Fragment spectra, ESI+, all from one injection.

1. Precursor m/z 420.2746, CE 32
71.0856:0.011 C5H11+
81.0695:0.005 C6H9+
86.0963:0.010 C5H12N+
99.0806:0.011 C6H11O+
105.0593:0.007
108.0809:0.007 C7H10N+
114.1027:0.005
117.0698:0.005 C9H9+
129.0697:0.009 C10H9+
131.0860:0.012 C10H11+
162.1277:0.015 C11H16N+
176.1431:0.029 C12H18N+
192.1025:0.005 C11H14NO2+
200.1434:0.006 C14H18N+
202.1601:0.006 C14H20N+
206.1183:0.016 C12H16NO2+
208.1333:0.025 C12H18NO2+
222.1490:0.081 C13H20NO2+
260.1626:0.021
271.1715:0.005
276.2354:0.009
306.2189:0.009
314.2475:0.012 C21H32NO+
356.2602:0.009
374.2690:0.125 C23H36NO3+ (CH2O2 lost)
402.2686:0.016
420.2747:1.000 C24H38NO5+ precursor
Result: C24H38NO5+; most likely C24H37NO5 as [M+H]+. No structure assigned. Observed at 672 s.

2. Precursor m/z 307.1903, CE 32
69.0709:0.242 C5H9+
71.0129:0.478 C3H3O2+
79.0544:0.255 C6H7+
81.0340:0.494 C5H5O+
81.0703:0.486 C6H9+
91.0547:0.582 C7H7+
93.0698:0.237 C7H9+
95.0849:0.358 C7H11+
105.0701:0.335 C8H9+
107.0860:0.445 C8H11+
109.0656:0.224 C7H9O+
117.0706:0.825 C9H9+
119.0863:0.548 C9H11+
121.1015:0.268 C9H13+
123.1173:0.298 C9H15+
129.0695:0.445 C10H9+
131.0864:0.628 C10H11+
135.0806:0.225 C9H11O+
135.1173:0.253 C10H15+
141.0694:0.222 C11H9+
143.0860:0.231 C11H11+
145.0659:0.451 C10H9O+
145.1024:0.417
147.0820:0.329
163.0745:0.229
201.1649:0.351 C15H21+
215.1800:0.262 C16H23+ (C2H4O4 lost)
217.1591:0.357 C15H21O+ (C3H6O3 lost)
219.1758:0.269
225.1640:0.235 C17H21+ (CH6O4 lost)
229.1611:0.263
243.1763:0.824
261.1858:0.583 C17H25O2+ (CH2O2 lost)
271.1722:0.642
289.1812:1.000 C18H25O3+ (H2O lost)
307.1893:0.617 C18H27O4+ precursor
Result: Ion formula C18H27O4+; adduct and structure open. Observed at 672 s.

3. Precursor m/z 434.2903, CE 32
55.0545:0.009
72.0809:0.034 C4H10N+
81.0698:0.013 C6H9+
83.0855:0.008
84.0806:0.011
106.0650:0.016 C7H8N+
107.0729:0.043 C7H9N+•
108.0811:0.007
119.0728:0.013
120.0803:0.009
129.0702:0.009
132.0811:0.019 C9H10N+
146.0966:0.011
148.1119:0.012 C10H14N+
160.1123:0.019 C11H14N+
161.1199:0.012
162.1280:0.113 C11H16N+
165.0775:0.020
192.1010:0.008
194.1185:0.022 C11H16NO2+
206.1175:0.034 C12H16NO2+
207.1254:0.067 C12H17NO2+•
208.1332:0.046 C12H18NO2+
232.1348:0.011
233.1444:0.020
262.2175:0.012 C17H28NO+
274.1832:0.007
288.1961:0.090 C18H26NO2+
308.2198:0.014
316.1942:0.012
320.1852:0.007
334.2009:0.279 C19H28NO4+
388.2806:0.021
416.2821:0.043
425.2793:0.006
434.2909:1.000 C25H40NO5+ precursor
Result: Ion formula C25H40NO5+; adduct and structure open. Observed at 672 s.

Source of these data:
Source: Homo sapiens
Instrument: Thermo Q Exactive HF-X Orbitrap
Study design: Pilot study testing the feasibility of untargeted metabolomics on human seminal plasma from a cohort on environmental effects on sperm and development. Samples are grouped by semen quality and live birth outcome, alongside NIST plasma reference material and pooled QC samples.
Material: seminal plasma
Clinical group: low semen quality
Birth outcome: Live birth
Run details: chromatography: Reversed phase; Acquity UPLC HSS T3 C18 (100 x 2.1mm, 1.8um); seminal quality: LSQ
Data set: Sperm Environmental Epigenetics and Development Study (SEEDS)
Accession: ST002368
